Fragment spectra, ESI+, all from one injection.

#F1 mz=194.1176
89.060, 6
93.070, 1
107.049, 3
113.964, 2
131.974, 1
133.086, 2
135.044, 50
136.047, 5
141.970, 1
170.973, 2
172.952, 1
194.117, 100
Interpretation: The ion is C11H16NO2+. Eluted at 2.1 min.
Peak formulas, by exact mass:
  107.049: C7H7O+ loss of C4H9NO
  135.044: C8H7O2+ loss of C3H9N
  194.117: precursor

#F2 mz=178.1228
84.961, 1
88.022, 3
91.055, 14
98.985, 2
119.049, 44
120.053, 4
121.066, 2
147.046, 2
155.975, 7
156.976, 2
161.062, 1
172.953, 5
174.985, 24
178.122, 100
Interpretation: The ion is C11H16NO+. Eluted at 2.2 min.
Peak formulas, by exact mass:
  91.055: C7H7+ loss of C4H9NO
  119.049: C8H7O+ loss of C3H9N
  178.122: precursor

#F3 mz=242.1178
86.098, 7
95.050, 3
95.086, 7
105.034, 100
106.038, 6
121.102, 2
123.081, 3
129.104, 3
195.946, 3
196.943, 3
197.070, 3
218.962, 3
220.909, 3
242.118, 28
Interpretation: C15H16NO2+ fits the precursor and fragments; [M+H]+ of C15H15NO2. Structure not assigned. Eluted at 2.2 min.
Peak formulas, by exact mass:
  95.086: C7H11+
  105.034: C7H5O+
  242.118: precursor

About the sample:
Acquired on: Q Exactive
This injection: run type: blank
Data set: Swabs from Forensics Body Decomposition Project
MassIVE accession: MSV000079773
